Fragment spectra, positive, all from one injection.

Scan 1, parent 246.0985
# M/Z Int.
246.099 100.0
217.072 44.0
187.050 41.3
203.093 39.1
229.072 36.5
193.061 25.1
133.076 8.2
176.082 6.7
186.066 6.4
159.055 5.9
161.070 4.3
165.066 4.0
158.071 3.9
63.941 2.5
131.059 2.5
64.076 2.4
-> Ion C11H12N5O2+, likely [M+H]+ of C11H11N5O2; structure open. (p = 1.00). tR 5 s.
Chance of each structure for C11H11N5O2 [M+H]+: N=C1NC(=O)C(=C2CCNC(=O)c3[nH]ccc32)N1: 0.50; NC1=NC(=C2CNC(=O)c3[nH]ccc3C2)C(=O)N1: 0.06; something else: 0.44
Peak formulas, by exact mass: 131.059 C8H7N2+ loss of C3H5N3O2; 133.076 C8H9N2+ loss of C3H3N3O2; 158.071 C9H8N3+ loss of C2H4N2O2; 159.055 C9H7N2O+ loss of C2H5N3O; 161.070 C9H9N2O+ loss of C2H3N3O; 165.066 C8H9N2O2+ loss of C3H3N3; 176.082 C9H10N3O+ loss of C2H2N2O; 186.066 C10H8N3O+ loss of CH4N2O; 187.050 C10H7N2O2+ loss of CH5N3; 203.093 C10H11N4O+ loss of HNCO; 217.072 C10H9N4O2+ loss of CH3N; 229.072 C11H9N4O2+ loss of NH3; 246.099 C11H12N5O2+ (precursor)

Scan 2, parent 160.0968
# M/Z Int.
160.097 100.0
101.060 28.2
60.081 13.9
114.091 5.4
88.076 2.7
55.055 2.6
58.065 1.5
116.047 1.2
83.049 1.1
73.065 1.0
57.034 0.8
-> [M+H]+ of C2:0 N-Acyl 5-aminovaleric acid (C7H13NO3); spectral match. CC(=O)NCCCCC(=O)O Regioisomers cannot be ruled out by MS2. tR 16 s.
Peak formulas, by exact mass: 55.055 C4H7+ loss of C3H7NO3; 58.065 C3H8N+ loss of C4H6O3; 60.081 C3H10N+ loss of C4H4O3; 83.049 C5H7O+ loss of C2H7NO2; 88.076 C4H10NO+ (piece *CCNC(C)=O); 101.060 C5H9O2+ (piece *CCCCC(=O)O); 114.091 C6H12NO+ loss of CH2O2; 160.097 C7H14NO3+ (precursor)

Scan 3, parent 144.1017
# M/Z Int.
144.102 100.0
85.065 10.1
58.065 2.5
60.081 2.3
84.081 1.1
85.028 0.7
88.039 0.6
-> Ion formula C7H14NO2+; adduct and structure open. (p = 1.00). tR 17 s.
Peak formulas, by exact mass: 58.065 C3H8N+ loss of C4H6O2; 60.081 C3H10N+ loss of C4H4O2; 84.081 C5H10N+ loss of C2H4O2; 85.028 C4H5O2+ loss of C3H9N; 85.065 C5H9O+ loss of C2H5NO; 88.039 C3H6NO2+ loss of C4H8; 144.102 C7H14NO2+ (precursor)

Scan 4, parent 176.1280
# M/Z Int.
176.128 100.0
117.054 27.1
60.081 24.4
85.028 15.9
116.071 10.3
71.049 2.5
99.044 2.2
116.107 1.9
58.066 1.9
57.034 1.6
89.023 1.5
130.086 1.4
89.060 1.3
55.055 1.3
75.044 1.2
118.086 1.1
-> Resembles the [M]+ spectrum of Carnitine (C[N+](C)(C)CC(O)CC(=O)O, m/z 162.1125); the precursor differs by +CH2. That gives C8H18NO3+. Suggests one more CH2 (methylated form or homolog). The link is tentative. tR 19 s.
Peak formulas, by exact mass: 55.055 C4H7+ loss of C4H11NO3; 57.034 C3H5O+ loss of C5H13NO2; 58.066 C3H8N+ loss of C5H10O3; 60.081 C3H10N+ loss of C5H8O3; 71.049 C4H7O+ loss of C4H11NO2; 85.028 C4H5O2+ loss of C4H13NO; 99.044 C5H7O2+ loss of C3H11NO; 116.071 C5H10NO2+ loss of C3H8O; 116.107 C6H14NO+ loss of C2H4O2; 117.054 C5H9O3+ loss of C3H9N; 176.128 C8H18NO3+ (precursor)

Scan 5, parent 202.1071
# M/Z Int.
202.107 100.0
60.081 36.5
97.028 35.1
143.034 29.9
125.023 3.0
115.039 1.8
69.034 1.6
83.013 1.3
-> Ion formula C9H16NO4+; adduct and structure open. (p = 0.99). tR 19 s.
Chance of each structure: [(2R,3R)-2,3-dicarboxycyclopropyl]methyl-trimethylazanium, C[N+](C)(C)CC1C(C(=O)[O-])C1C(=O)O as [M+H]+: 0.18; C[N+](C)(C)CCC(=CC(=O)O)C(=O)O as [M]+ (in silico): 0.04; something else: 0.78
Peak formulas, by exact mass: 60.081 C3H10N+ loss of C6H6O4; 69.034 C4H5O+ loss of C5H11NO3; 97.028 C5H5O2+ loss of C4H11NO2; 115.039 C5H7O3+ loss of C4H9NO; 125.023 C6H5O3+ loss of C3H11NO; 143.034 C6H7O4+ loss of C3H9N; 202.107 C9H16NO4+ (precursor)

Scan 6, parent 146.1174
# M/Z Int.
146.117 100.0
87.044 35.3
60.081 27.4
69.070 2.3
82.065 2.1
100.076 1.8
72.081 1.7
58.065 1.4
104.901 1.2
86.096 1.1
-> Ion formula C7H16NO2+; adduct and structure open. (p = 1.00). tR 20 s.
Peak formulas, by exact mass: 60.081 C3H10N+ loss of C4H6O2; 69.070 C5H9+ loss of C2H7NO2; 72.081 C4H10N+ loss of C3H6O2; 82.065 C5H8N+ loss of C2H8O2; 87.044 C4H7O2+ loss of C3H9N; 100.076 C5H10NO+ loss of C2H6O; 146.117 C7H16NO2+ (precursor)

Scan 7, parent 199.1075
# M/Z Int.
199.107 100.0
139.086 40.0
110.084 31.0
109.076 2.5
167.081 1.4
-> Ion formula C9H15N2O3+; adduct and structure open. (p = 1.00). tR 20 s.
Peak formulas, by exact mass: 109.076 C6H9N2+ loss of C3H6O3; 139.086 C7H11N2O+ loss of C2H4O2; 199.107 C9H15N2O3+ (precursor)

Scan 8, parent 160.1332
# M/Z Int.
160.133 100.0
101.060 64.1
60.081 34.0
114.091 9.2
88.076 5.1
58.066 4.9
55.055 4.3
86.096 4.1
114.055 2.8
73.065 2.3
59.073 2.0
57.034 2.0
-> Ion formula C8H18NO2+; adduct and structure open. (p = 1.00). tR 22 s.
Peak formulas, by exact mass: 55.055 C4H7+ loss of C4H11NO2; 58.066 C3H8N+ loss of C5H10O2; 60.081 C3H10N+ loss of C5H8O2; 86.096 C5H12N+ loss of C3H6O2; 88.076 C4H10NO+ loss of C4H8O; 101.060 C5H9O2+ loss of C3H9N; 114.091 C6H12NO+ loss of C2H6O; 160.133 C8H18NO2+ (precursor)

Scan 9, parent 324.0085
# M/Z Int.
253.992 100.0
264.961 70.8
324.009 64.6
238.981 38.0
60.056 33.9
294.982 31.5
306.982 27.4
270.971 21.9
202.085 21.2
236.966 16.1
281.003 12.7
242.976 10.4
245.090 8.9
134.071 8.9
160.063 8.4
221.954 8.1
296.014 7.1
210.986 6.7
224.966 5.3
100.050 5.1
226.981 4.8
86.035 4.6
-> Ion C11H11BrN5O2+, likely [M+H]+ of C11H10BrN5O2; structure open. (p = 0.99). tR 26 s.
Chance of each structure for C11H10BrN5O2 [M+H]+: 10Z-Hymenialdisine, NC1=NC(=O)C(=C2CCNC(=O)c3[nH]c(Br)cc32)N1: 0.36; Nc1nc(O)c(C2=CCNC(=O)c3[nH]cc(Br)c32)[nH]1: 0.07; something else: 0.57
Peak formulas, by exact mass: 100.050 C3H6N3O+; 134.071 C7H8N3+ loss of C4H3BrN2O2; 202.085 C10H10N4O+•; 210.986 C8H8BrN2+ loss of C3H3N3O2; 221.954 C9H5BrNO+ loss of C2H6N4O; 224.966 C8H6BrN2O+ loss of C3H5N3O; 226.981 C8H8BrN2O+ loss of C3H3N3O; 236.966 C9H6BrN2O+ loss of C2H5N3O; 238.981 C9H8BrN2O+ loss of C2H3N3O; 242.976 C8H8BrN2O2+ loss of C3H3N3; 253.992 C9H9BrN3O+ loss of C2H2N2O; 264.961 C10H6BrN2O2+ loss of CH5N3; 281.003 C10H10BrN4O+ loss of HNCO; 294.982 C10H8BrN4O2+ loss of CH3N; 296.014 C10H11BrN5O+ loss of CO; 306.982 C11H8BrN4O2+ loss of NH3; 324.009 C11H11BrN5O2+ (precursor)

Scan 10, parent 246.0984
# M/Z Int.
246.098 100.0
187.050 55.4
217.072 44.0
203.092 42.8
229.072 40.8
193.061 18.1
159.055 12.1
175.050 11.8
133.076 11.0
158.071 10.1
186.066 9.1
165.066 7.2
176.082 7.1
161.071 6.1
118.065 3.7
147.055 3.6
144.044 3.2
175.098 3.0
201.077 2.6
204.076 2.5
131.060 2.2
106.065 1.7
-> Ion formula C11H12N5O2+; adduct and structure open. (p = 1.00). tR 27 s.
Peak formulas, by exact mass: 118.065 C8H8N+ loss of C3H4N4O2; 131.060 C8H7N2+ loss of C3H5N3O2; 133.076 C8H9N2+ loss of C3H3N3O2; 144.044 C9H6NO+ loss of C2H6N4O; 147.055 C8H7N2O+ loss of C3H5N3O; 158.071 C9H8N3+ loss of C2H4N2O2; 159.055 C9H7N2O+ loss of C2H5N3O; 161.071 C9H9N2O+ loss of C2H3N3O; 165.066 C8H9N2O2+ loss of C3H3N3; 175.050 C9H7N2O2+ loss of C2H5N3; 175.098 C9H11N4+ loss of C2HNO2; 176.082 C9H10N3O+ loss of C2H2N2O; 186.066 C10H8N3O+ loss of CH4N2O; 187.050 C10H7N2O2+ loss of CH5N3; 201.077 C10H9N4O+ loss of CH3NO; 203.092 C10H11N4O+ loss of HNCO; 204.076 C10H10N3O2+ loss of CH2N2; 217.072 C10H9N4O2+ loss of CH3N; 229.072 C11H9N4O2+ loss of NH3; 246.098 C11H12N5O2+ (precursor)

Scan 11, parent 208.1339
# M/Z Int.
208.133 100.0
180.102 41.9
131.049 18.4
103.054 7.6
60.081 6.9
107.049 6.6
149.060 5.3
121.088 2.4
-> Ion formula C12H18NO2+; adduct and structure open. (p = 1.00). tR 33 s.
Peak formulas, by exact mass: 60.081 C3H10N+ loss of C9H8O2; 103.054 C8H7+ loss of C4H11NO2; 107.049 C7H7O+ loss of C5H11NO; 131.049 C9H7O+ loss of C3H11NO; 149.060 C9H9O2+ loss of C3H9N; 180.102 C10H14NO2+ loss of C2H4; 208.133 C12H18NO2+ (precursor)

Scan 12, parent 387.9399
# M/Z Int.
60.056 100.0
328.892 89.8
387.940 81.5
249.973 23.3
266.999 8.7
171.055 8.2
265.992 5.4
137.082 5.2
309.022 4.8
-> Ion C11H12Br2N5O+, likely [M+H]+ of C11H11Br2N5O; structure open. (p = 0.97). tR 47 s.
Chance of each structure for C11H11Br2N5O [M+H]+: cylindradine A, NC1=NC2c3[nH]c(Br)c(Br)c3C(=O)N3CCCC23N1: 0.17; Dibromoisophakellin, N=C1NC2c3c([nH]c(Br)c3Br)C(=O)N3CCCC23N1: 0.13; Dibromophakellin - CASMI2016 Category 1 - Challenge 6, NC1=NC2n3c(cc(Br)c3Br)C(=O)N3CCCC23N1: 0.06; something else: 0.64
Peak formulas, by exact mass: 137.082 C6H9N4+; 171.055 C10H7N2O+; 249.973 C10H7BrN2O+•; 265.992 C10H9BrN3O+ loss of CH3BrN2; 328.892 C10H7Br2N2O+ loss of CH5N3; 387.940 C11H12Br2N5O+ (precursor)

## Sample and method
Source given for the study: environmental samples
Mass spectrometer: Q Exactive
Study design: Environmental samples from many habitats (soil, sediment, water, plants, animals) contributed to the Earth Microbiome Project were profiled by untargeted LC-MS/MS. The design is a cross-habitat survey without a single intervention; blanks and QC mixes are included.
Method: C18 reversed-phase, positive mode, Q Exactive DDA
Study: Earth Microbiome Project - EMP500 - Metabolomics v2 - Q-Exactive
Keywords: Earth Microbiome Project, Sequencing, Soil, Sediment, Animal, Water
